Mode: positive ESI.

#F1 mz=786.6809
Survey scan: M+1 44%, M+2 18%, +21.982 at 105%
m=86.0967 h=4
m=95.0856 h=1 <C7H11+>
m=124.9997 h=2
m=184.0729 h=100 <C9H12O4+•>
m=185.0762 h=1
m=266.2834 h=8
m=284.2939 h=17
m=302.3043 h=6
m=340.3566 h=8 <C22H46NO+>
m=588.6066 h=4 <C40H78NO+ (loss of C6H14O7)>
m=606.6171 h=100 <C40H80NO2+ (loss of C6H12O6)>
m=624.6279 h=25 <C40H82NO3+ (loss of C6H10O5)>
Identity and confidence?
Lipid HexCer 40:0;O2 (C46H91NO8, [M+H]+), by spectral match. (hexosylceramide). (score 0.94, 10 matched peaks). Eluted at 12.7 min. CE 25.

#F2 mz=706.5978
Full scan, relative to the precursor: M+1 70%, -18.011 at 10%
m=79.0546 h=2
m=81.0704 h=11 <C6H9+>
m=83.0859 h=5 <C6H11+>
m=93.0702 h=3
m=95.0858 h=12 <C7H11+>
m=97.1015 h=4 <C7H13+>
m=99.0807 h=1
m=107.0856 h=3
m=109.1013 h=7 <C8H13+>
m=111.1169 h=2
m=121.1012 h=6 <C9H13+>
m=123.1168 h=5 <C9H15+>
m=133.1009 h=2
m=135.1164 h=5 <C10H15+>
m=137.1318 h=3
m=141.1272 h=1
m=145.0854 h=3
m=147.1165 h=2
m=149.1325 h=3
m=151.1480 h=2
m=153.1273 h=1
m=161.1324 h=2
m=163.1479 h=2
m=175.1478 h=2
m=184.0734 h=2
m=245.2260 h=4
m=247.2417 h=2
m=263.2362 h=11
m=265.2527 h=8 <C18H33O+>
m=301.2270 h=1
m=319.2629 h=1
m=339.2885 h=1
m=407.3145 h=100 <C25H43O4+>
m=409.3302 h=79 <C25H45O4+>
m=573.4861 h=1
m=601.5181 h=61 <C39H69O4+ (loss of C4H11NO2)>
What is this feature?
Ion formula probably C43H80NO6+. Eluted at 12.7 min. CE 25.

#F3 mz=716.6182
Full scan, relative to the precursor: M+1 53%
m=79.0547 h=4 <C6H7+>
m=81.0703 h=15 <C6H9+>
m=83.0860 h=9 <C6H11+>
m=89.0600 h=4
m=91.0545 h=5 <C7H7+>
m=93.0700 h=6 <C7H9+>
m=95.0859 h=15 <C7H11+>
m=97.1014 h=8 <C7H13+>
m=105.0701 h=7 <C8H9+>
m=107.0854 h=5 <C8H11+>
m=109.1011 h=13 <C8H13+>
m=119.0854 h=7 <C9H11+>
m=121.1011 h=12 <C9H13+>
m=123.1167 h=6 <C9H15+>
m=131.0853 h=5 <C10H11+>
m=133.1010 h=8 <C10H13+>
m=135.1167 h=9 <C10H15+>
m=145.1009 h=5 <C11H13+>
m=147.1167 h=5 <C11H15+>
m=149.1325 h=6 <C11H17+>
m=171.1168 h=5 <C13H15+>
m=177.1633 h=4
m=189.1628 h=4
m=199.1481 h=4
m=203.1794 h=9 <C15H23+>
m=217.1942 h=9
m=231.2104 h=4 <C17H27+>
m=293.2823 h=6
m=297.2569 h=14 <C22H33+>
m=301.2403 h=3
m=315.2673 h=26
m=367.3198 h=100 <C23H43O3+>
m=389.3042 h=54 <C25H41O3+>
m=575.5023 h=9 <C37H67O4+ (loss of C8H15NO)>
m=681.5800 h=18 <C45H77O4+ (loss of H2O + NH3)>
m=699.5895 h=4
Annotation?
Lipid: DG 20:1_22:4 (C45H78O5, [M+NH4]+). Eluted at 12.7 min. CE 25.

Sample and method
Source: Mus musculus
Acquired on: Thermo Q Exactive Plus Orbitrap
This injection: method: positive mode, reversed phase C18; treatment: 24 h fasting then N-acetylcysteine; genotype: wild type; material: liver; time: 3 h NAC; chromatography: Reversed phase; ACQUITY UPLC CSH C18 (100 x 2.1mm,1.7um)
Study: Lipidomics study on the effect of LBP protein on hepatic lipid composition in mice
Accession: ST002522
